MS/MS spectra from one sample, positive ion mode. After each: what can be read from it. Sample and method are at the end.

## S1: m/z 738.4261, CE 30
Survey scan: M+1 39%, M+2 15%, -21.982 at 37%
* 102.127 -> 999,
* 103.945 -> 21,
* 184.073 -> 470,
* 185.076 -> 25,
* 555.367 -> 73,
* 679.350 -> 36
No confident match or formula. RT = 220 s

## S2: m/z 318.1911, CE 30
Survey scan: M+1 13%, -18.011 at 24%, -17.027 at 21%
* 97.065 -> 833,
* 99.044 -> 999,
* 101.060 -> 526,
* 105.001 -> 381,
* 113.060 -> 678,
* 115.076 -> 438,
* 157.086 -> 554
Likely formula C15H24O6 ([M+NH4]+, ion C15H28NO6+). RT = 220 s.
Peak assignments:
- 157.086 = C8H13O3+
- 115.076 = C6H11O2+
- 113.060 = C6H9O2+
- 101.060 = C5H9O2+
- 99.044 = C5H7O2+
- 97.065 = C6H9O+

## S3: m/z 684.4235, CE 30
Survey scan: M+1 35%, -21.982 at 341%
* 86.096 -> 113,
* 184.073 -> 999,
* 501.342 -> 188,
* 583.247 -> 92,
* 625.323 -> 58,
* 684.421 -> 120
Unassigned. RT = 220 s

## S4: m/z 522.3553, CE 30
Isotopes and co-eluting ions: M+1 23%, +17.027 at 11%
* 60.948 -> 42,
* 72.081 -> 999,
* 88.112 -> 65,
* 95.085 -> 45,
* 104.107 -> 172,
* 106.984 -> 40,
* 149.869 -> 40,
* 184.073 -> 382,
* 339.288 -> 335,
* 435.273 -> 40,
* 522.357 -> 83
Level 3: LPC 18:1 | C26H52NO7P | [M+H]+. RT = 220 s.
Peak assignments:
- 522.357 = C26H53NO7P+ (precursor)
- 339.288 = C21H39O3+
- 184.073 = C5H15NO4P+
- 104.107 = C5H14NO+
- 95.085 = C7H11+
- 88.112 = C5H14N+
- 72.081 = C4H10N+

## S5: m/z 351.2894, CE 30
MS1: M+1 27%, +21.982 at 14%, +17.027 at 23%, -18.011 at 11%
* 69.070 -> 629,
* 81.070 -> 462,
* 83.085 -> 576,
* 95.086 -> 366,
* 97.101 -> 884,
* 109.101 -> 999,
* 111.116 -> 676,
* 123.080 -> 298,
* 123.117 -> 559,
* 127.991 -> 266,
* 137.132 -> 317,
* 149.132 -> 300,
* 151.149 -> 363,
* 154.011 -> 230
The ion is C22H39O3+. RT = 220 s.
Peak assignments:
- 151.149 = C11H19+
- 149.132 = C11H17+
- 137.132 = C10H17+
- 123.117 = C9H15+
- 123.080 = C8H11O+
- 111.116 = C8H15+
- 109.101 = C8H13+
- 97.101 = C7H13+
- 95.086 = C7H11+
- 83.085 = C6H11+
- 81.070 = C6H9+
- 69.070 = C5H9+

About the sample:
Organism or sample type: Caenorhabditis elegans
MS platform: Thermo Orbitrap ID-X Tribrid
Medium: NGM plates with OP50, 51 mM NaCl
Genotype: wild type
Method: positive mode lipidomics, C18
Time: day 1 adult
Material: whole worms (day 1 adults)
Run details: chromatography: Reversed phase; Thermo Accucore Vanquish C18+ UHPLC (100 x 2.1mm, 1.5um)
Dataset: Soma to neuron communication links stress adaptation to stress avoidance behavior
